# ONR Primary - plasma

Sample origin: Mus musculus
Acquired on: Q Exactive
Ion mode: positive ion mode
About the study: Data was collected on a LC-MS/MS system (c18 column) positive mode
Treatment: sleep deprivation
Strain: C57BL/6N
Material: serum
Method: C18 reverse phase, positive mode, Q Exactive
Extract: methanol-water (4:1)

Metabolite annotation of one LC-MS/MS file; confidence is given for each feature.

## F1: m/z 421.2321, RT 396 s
141.0884	21	C6H14NaO2+
146.9816	392	C2H5NaO4P+
203.0440	66	C6H13NaO4P+
221.0549	129	C6H15NaO5P+
321.1431	319	C12H27NaO6P+
322.1472	18
421.2316	999	precursor
What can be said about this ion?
Likely formula C18H39O7P ([M+Na]+, ion C18H39NaO7P+). Likely class: Organic phosphoric acids and derivatives.
Candidates for C18H39O7P [M+Na]+, with the chance of each: Tri(butoxyethyl)phosphate, CCCCOCCOP(=O)(OCCOCCCC)OCCOCCCC 0.17; not listed 0.83

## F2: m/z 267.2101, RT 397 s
55.0547	79	C4H7+
57.0703	114	C4H9+
67.0546	190	C5H7+
69.0702	171	C5H9+
71.0494	44
71.0858	45	C5H11+
81.0700	245	C6H9+
83.0856	185	C6H11+
85.1012	47	C6H13+
93.0699	55	C7H9+
95.0855	313	C7H11+
97.1012	109	C7H13+
105.0698	45	C8H9+
107.0856	39	C8H11+
109.1011	183	C8H13+
111.1166	34	C8H15+
117.0697	33	C9H9+
121.1011	52	C9H13+
123.1167	67	C9H15+
129.0697	101	C10H9+
131.0854	60	C10H11+
135.1167	64	C10H15+
137.1323	33	C10H17+
141.0697	215	C11H9+
143.0855	51	C11H11+
149.1325	55	C11H17+
155.0856	118	C12H11+
169.1011	161	C13H13+ (loss of C7H14)
183.1168	413	C14H15+ (loss of C6H12)
185.1323	39	C14H17+ (loss of C6H10)
197.1323	222	C15H17+ (loss of C5H10)
199.1480	72	C15H19+ (loss of C5H8)
201.1636	39	C15H21+ (loss of C5H6)
211.1481	114	C16H19+ (loss of C4H8)
225.1639	105	C17H21+ (loss of C3H6)
267.2101	999	precursor
Which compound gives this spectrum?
Composition C20H27+; not identified further.

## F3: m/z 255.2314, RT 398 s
55.0547	393	C4H7+
57.0704	916	C4H9+
67.0546	301	C5H7+
69.0702	999	C5H9+
71.0858	634	C5H11+
79.0545	104	C6H7+
81.0700	726	C6H9+
83.0856	948	C6H11+
85.1013	417	C6H13+
93.0699	322	C7H9+
95.0855	707	C7H11+
97.0647	260	C6H9O+
97.1011	684	C7H13+
99.0805	115	C6H11O+
107.0855	403	C8H11+
109.1012	523	C8H13+
111.0804	233	C7H11O+
111.1167	201	C8H15+
113.0959	108	C7H13O+
121.1011	464	C9H13+
123.1168	275	C9H15+
125.0961	252	C8H13O+
135.1168	526	C10H15+
137.1322	160	C10H17+
139.1117	244	C9H15O+
147.1169	117
149.1325	511
153.1275	173	C10H17O+
159.1169	104
163.1482	296
164.9844	240
167.1431	154	C11H19O+ (loss of C5H12O)
181.1591	111	C12H21O+ (loss of C4H10O)
214.2164	249
219.2109	507	C16H27+ (loss of 2 H2O)
237.2213	295	C16H29O+ (loss of H2O)
Annotation?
Composition C16H31O2+; not identified further. Likely class: Fatty Acyls.

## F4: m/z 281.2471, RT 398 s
55.0547	158	C4H7+
57.0703	558	C4H9+
67.0545	371	C5H7+
69.0702	395	C5H9+
71.0493	117	C4H7O+
71.0858	417	C5H11+
79.0544	115	C6H7+
81.0700	724	C6H9+
83.0856	365	C6H11+
85.1012	409	C6H13+
93.0698	210	C7H9+
95.0855	999	C7H11+
97.0648	265	C6H9O+
97.1011	280	C7H13+
99.0440	338	C5H7O2+
105.0698	96	C8H9+
107.0855	184	C8H11+
109.1011	448	C8H13+
111.0803	100	C7H11O+
111.1167	90	C8H15+
113.0960	109	C7H13O+
119.0853	128	C9H11+
121.1011	167	C9H13+
123.1168	155	C9H15+
133.1012	171	C10H13+
135.1167	164	C10H15+
137.1323	82	C10H17+
147.1169	132	C11H15+
149.1326	96	C11H17+
161.1326	112
169.1587	196	C11H21O+
175.1482	88
223.2054	95	C15H27O+ (loss of C3H6O)
245.2260	202	C18H29+ (loss of 2 H2O)
263.2368	165	C18H31O+ (loss of H2O)
281.2449	186	precursor
Best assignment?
Composition C18H33O2+; not identified further.

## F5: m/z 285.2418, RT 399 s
55.0547	207	C4H7+
57.0340	196	C3H5O+
57.0703	683	C4H9+
67.0546	301	C5H7+
69.0702	459	C5H9+
71.0493	87	C4H7O+
71.0858	433	C5H11+
81.0700	673	C6H9+
83.0856	626	C6H11+
85.0648	68	C5H9O+
85.1012	300	C6H13+
93.0699	129	C7H9+
95.0490	72	C6H7O+
95.0855	999	C7H11+
97.1011	366	C7H13+
107.0854	91	C8H11+
109.1012	726	C8H13+
111.1167	223	C8H15+
121.1012	109	C9H13+
123.1167	329	C9H15+
125.1326	80	C9H17+
129.0698	164
131.0853	84	C10H11+
135.1167	145	C10H15+
137.1322	114	C10H17+
145.1012	98	C11H13+
149.1323	138	C11H17+
157.1017	103
171.1168	87
183.1170	101
221.2258	95	C16H29+ (loss of CH2O2 + H2O)
231.2106	65	C17H27+ (loss of 3 H2O)
241.1956	76
249.2212	129	C17H29O+ (loss of 2 H2O)
267.2087	121
285.2445	493	precursor
Best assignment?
Composition C17H33O3+; not identified further. Likely class: Glycerolipids. Possibly formed in the source.

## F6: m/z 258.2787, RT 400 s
55.0546	29	C4H7+
57.0703	472	C4H9+
58.0656	87	C3H8N+
69.0702	80	C5H9+
71.0858	336	C5H11+
77.0059	25
81.0700	26	C6H9+
83.0857	26	C6H11+
85.1012	219	C6H13+
97.1011	62	C7H13+
161.1324	22
216.2232	54
217.1584	19
240.2680	24	C16H34N+ (loss of H2O)
258.2788	999	precursor
Best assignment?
Likely formula C16H35NO ([M+H]+, ion C16H36NO+).

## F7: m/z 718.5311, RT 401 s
57.0704	219	C4H9+
59.0496	53	C3H7O+
71.0858	161	C5H11+
73.0648	54	C4H9O+
85.1012	173	C6H13+
87.0441	116	C4H7O2+
89.0597	999	C4H9O2+
117.0907	84	C6H13O2+
133.0858	459	C6H13O3+
177.1122	139	C8H17O4+
Best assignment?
Likely formula C35H72O13 ([M+NH4]+, ion C35H76NO13+). Likely class: Organooxygen compounds.
Candidates for C35H72O13 [M+NH4]+, with the chance of each: CCCCCCCCCCCOCCOCCOCCOCCOCCOCCOCCOCCOCCOCCOCCOCCO 0.48; not listed 0.52

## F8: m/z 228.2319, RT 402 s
55.0547	18	C4H7+
57.0703	68	C4H9+
60.0448	39	C2H6NO+
67.0545	15	C5H7+
69.0702	36	C5H9+
70.0653	11	C4H8N+
71.0858	28	C5H11+
74.0603	24	C3H8NO+
81.0700	17	C6H9+
83.0856	28	C6H11+
84.0809	12	C5H10N+
85.1013	16	C6H13+
88.0758	104	C4H10NO+
95.0855	26	C7H11+
97.1012	20	C7H13+
102.0913	58	C5H12NO+
109.1009	16	C8H13+
116.1068	21	C6H14NO+
130.1225	7	C7H16NO+ (loss of C7H14)
164.9839	8
186.1851	110	C11H24NO+ (loss of C3H6)
187.1887	39
228.2322	999	precursor
Which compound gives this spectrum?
Likely formula C14H29NO ([M+H]+, ion C14H30NO+).

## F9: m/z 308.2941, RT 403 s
55.0548	215	C4H7+
57.0703	290	C4H9+
67.0546	416	C5H7+
69.0702	528	C5H9+
71.0859	235	C5H11+
81.0700	850	C6H9+
83.0856	433	C6H11+
85.1014	150	C6H13+
93.0700	338	C7H9+
95.0855	999	C7H11+
97.1012	451	C7H13+
105.0699	172	C8H9+
107.0854	336	C8H11+
109.1012	753	C8H13+
111.0805	160	C7H11O+
111.1169	145	C8H15+
119.0856	241	C9H11+
121.1012	323	C9H13+
123.1167	411	C9H15+
133.1011	301	C10H13+
135.1167	341	C10H15+
137.1324	170	C10H17+
147.1169	302	C11H15+
149.1323	234	C11H17+
151.1115	147	C10H15O+
161.1329	225	C12H17+
163.1481	164	C12H19+
169.0453	160
175.1481	141
189.1637	186
273.2563	259
275.2004	378
276.2039	423
277.2149	216
291.2673	370	C20H35O+ (loss of NH3)
308.2976	311	precursor
What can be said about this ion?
Composition C20H38NO+; not identified further.

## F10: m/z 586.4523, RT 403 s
57.0703	229	C4H9+
71.0858	189	C5H11+
73.0650	64	C4H9O+
85.1012	206	C6H13+
87.0441	64	C4H7O2+
89.0597	999	C4H9O2+
117.0908	74	C6H13O2+
133.0858	523	C6H13O3+
177.1120	155	C8H17O4+
243.2314	43	C15H31O2+
Annotation?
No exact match. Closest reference: Polidocanol, CCCCCCCCCCCCOCCOCCOCCOCCOCCOCCOCCOCCOCCO ([M+NH4]+ 600.4681), shifted by -14.0157 (-CH2). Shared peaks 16, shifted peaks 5. So [M+NH4]+ of C29H60O10. Probably one CH2 fewer (demethylated form or lower homolog); the site is not known.

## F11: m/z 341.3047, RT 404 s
55.0548	89	C4H7+
57.0341	167	C3H5O+
57.0704	657	C4H9+
67.0546	191	C5H7+
69.0703	167	C5H9+
71.0858	524	C5H11+
81.0701	248	C6H9+
83.0858	224	C6H11+
85.0285	215	C4H5O2+
85.1013	310	C6H13+
93.0701	27	C7H9+
95.0854	413	C7H11+
97.1012	215	C7H13+
107.0855	28	C8H11+
109.1010	250	C8H13+
111.1170	40	C8H15+
119.0858	34	C9H11+
121.1011	47	C9H13+
123.1171	99	C9H15+
133.1018	33	C10H13+
135.1172	32	C10H15+
147.1164	30	C11H15+
149.1322	41	C11H17+
213.1646	32
323.2747	116
341.3068	999	precursor
What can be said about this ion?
Composition C21H41O3+; not identified further. Likely class: Glycerolipids.

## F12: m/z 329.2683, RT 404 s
55.0547	202	C4H7+
57.0703	138	C4H9+
67.0545	708	C5H7+
69.0701	279	C5H9+
71.0858	143	C5H11+
79.0544	365	C6H7+
81.0700	999	C6H9+
83.0856	272	C6H11+
91.0541	418	C7H7+
93.0699	548	C7H9+
95.0855	844	C7H11+
97.1011	161	C7H13+
99.0804	154	C6H11O+
105.0698	524	C8H9+
107.0855	458	C8H11+
109.1013	447	C8H13+
113.0960	143	C7H13O+
117.0697	427	C9H9+
119.0854	528	C9H11+
121.1012	451	C9H13+
123.1166	202	C9H15+
131.0854	689	C10H11+
133.1010	597	C10H13+
135.1166	499	C10H15+
145.1012	534	C11H13+
147.1167	409	C11H15+
149.1323	291	C11H17+
159.1168	782	C12H15+
161.1329	429	C12H17+
171.1168	161	C13H15+
173.1325	646	C13H17+
185.1329	132
187.1480	302
201.1638	254
279.2315	258	C18H31O2+ (loss of CH6O2)
311.2369	164
Best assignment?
Composition C19H37O4+; not identified further.

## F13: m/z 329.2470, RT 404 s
55.0548	72	C4H7+
57.0704	75	C4H9+
67.0545	230	C5H7+
69.0701	159	C5H9+
71.0858	75	C5H11+
79.0543	142	C6H7+
81.0700	341	C6H9+
83.0857	127	C6H11+
91.0542	161	C7H7+
93.0698	247	C7H9+
95.0855	327	C7H11+
105.0699	190	C8H9+
107.0855	172	C8H11+
109.1013	163	C8H13+
117.0696	216	C9H9+
119.0853	244	C9H11+
121.1010	247	C9H13+
123.1168	68	C9H15+
129.0700	70	C10H9+
131.0854	339	C10H11+
133.1011	237	C10H13+
135.1166	195	C10H15+
143.0859	66	C11H11+
145.1012	251	C11H13+
147.1168	158	C11H15+
149.1326	92	C11H17+
159.1168	290	C12H15+
161.1321	131	C12H17+
163.1481	79	C12H19+
173.1324	286	C13H17+
187.1479	90	C14H19+
201.1638	108	C15H21+
205.1590	66	C14H21O+
215.1785	66	C16H23+
279.2318	77	C18H31O2+ (loss of C4H2)
329.2477	999	precursor
What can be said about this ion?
Composition C22H33O2+; not identified further.

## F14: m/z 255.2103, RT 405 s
55.0547	90	C4H7+
57.0340	57
57.0703	125	C4H9+
67.0546	112	C5H7+
69.0703	133	C5H9+
71.0495	33
71.0857	63	C5H11+
79.0545	39	C6H7+
81.0700	267	C6H9+
83.0856	140	C6H11+
85.0649	50
93.0699	79	C7H9+
95.0855	282	C7H11+
97.1012	115	C7H13+
107.0856	84	C8H11+
109.1012	197	C8H13+
119.0855	36	C9H11+
121.1011	102	C9H13+
123.1167	104	C9H15+
131.0861	50	C10H11+
133.1009	60	C10H13+
135.1167	106	C10H15+
137.1323	49	C10H17+
145.1011	71	C11H13+
147.1167	222	C11H15+
149.1326	67	C11H17+
159.1169	211	C12H15+ (loss of C7H12)
161.1326	76	C12H17+ (loss of C7H10)
163.1485	35	C12H19+ (loss of C7H8)
164.9844	77
173.1325	176	C13H17+ (loss of C6H10)
195.1378	35
199.1480	42	C15H19+ (loss of C4H8)
214.1109	33
219.2112	40
255.2103	999	precursor
What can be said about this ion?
Composition C19H27+; not identified further.

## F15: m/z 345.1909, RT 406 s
55.0547	344	C4H7+
57.0704	824	C4H9+
67.0545	803	C5H7+
69.0703	613	C5H9+
71.0858	113	C5H11+
79.0543	184	C6H7+
81.0337	272	C5H5O+
81.0700	999	C6H9+
83.0856	417	C6H11+
85.0649	110	C5H9O+
87.0264	496
91.0543	159	C7H7+
93.0366	443
93.0697	331	C7H9+
95.0854	977	C7H11+
97.1011	340	C7H13+
104.9830	118
105.0698	172	C8H9+
107.0855	421	C8H11+
109.1011	831	C8H13+
119.0852	371	C9H11+
121.1009	509	C9H13+
123.1164	147	C9H15+
131.0853	112	C10H11+
133.1010	325	C10H13+
135.1165	300	C10H15+
143.0872	109
147.1168	123	C11H15+
185.1190	125
194.1238	113
203.1293	137
268.1324	350
280.1419	314
299.1818	114
327.1801	309	C17H27O6+ (loss of H2O)
345.1925	366	precursor
What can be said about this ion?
Ion C17H29O7+; neutral C17H28O7, RDBE 4; structure open.

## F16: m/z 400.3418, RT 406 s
60.0812	115	C3H10N+
85.0285	999	C4H5O2+
341.2687	52	C20H37O4+ (loss of C3H9N)
400.3419	364	precursor
What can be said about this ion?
Composition C23H46NO4+; not identified further. Likely class: Fatty Acyls.

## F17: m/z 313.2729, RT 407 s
55.0547	328	C4H7+
57.0704	785	C4H9+
67.0546	350	C5H7+
69.0702	792	C5H9+
71.0858	722	C5H11+
81.0700	999	C6H9+
83.0856	881	C6H11+
85.1012	286	C6H13+
93.0698	206	C7H9+
95.0855	991	C7H11+
97.1012	855	C7H13+
105.0698	150	C8H9+
107.0855	251	C8H11+
109.1012	589	C8H13+
111.1168	328	C8H15+
119.0856	288	C9H11+
121.1011	264	C9H13+
123.1167	383	C9H15+
133.1012	341	C10H13+
135.1167	200	C10H15+
137.0960	148	C9H13O+
137.1325	182	C10H17+
141.1272	255	C9H17O+
147.1167	251	C11H15+
149.1325	175	C11H17+
151.1117	129	C10H15O+
155.1429	301	C10H19O+
161.1323	249	C12H17+
163.1481	147	C12H19+
165.1274	139	C11H17O+
175.1481	186
189.1642	128
245.2262	495	C18H29+ (loss of CH8O3)
263.2368	392	C18H31O+ (loss of CH6O2)
281.2469	140	C18H33O2+ (loss of CH4O)
299.2577	182	C18H35O3+ (loss of CH2)
What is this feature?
Composition C19H37O3+; not identified further. Likely class: Fatty Acyls.

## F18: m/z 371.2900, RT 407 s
55.0546	221	C4H7+
57.0705	310	C4H9+
67.0545	345	C5H7+
69.0701	354	C5H9+
79.0540	190	C6H7+
81.0700	999	C6H9+
83.0857	370	C6H11+
91.0571	241
93.0699	375	C7H9+
95.0487	225	C6H7O+
95.0855	882	C7H11+
97.1007	212	C7H13+
105.0693	262	C8H9+
107.0856	476	C8H11+
109.0642	268	C7H9O+
109.1012	762	C8H13+
119.0855	311	C9H11+
121.1012	517	C9H13+
123.1159	192	C9H15+
133.1012	345	C10H13+
135.1169	594	C10H15+
147.1168	410	C11H15+
149.0954	168	C10H13O+
149.1329	494	C11H17+
161.1324	403	C12H17+
163.1471	216	C12H19+
175.1485	352	C13H19+
201.1624	208
215.1796	356	C16H23+
229.1935	216
235.1682	242
261.1841	353
285.0071	176
289.2136	189	C17H30NaO2+ (loss of C6H10)
331.2094	378
339.2661	260	C22H36NaO+ (loss of CH4O)
What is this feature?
Ion C23H40NaO2+; neutral C23H40O2, RDBE 4; structure open.
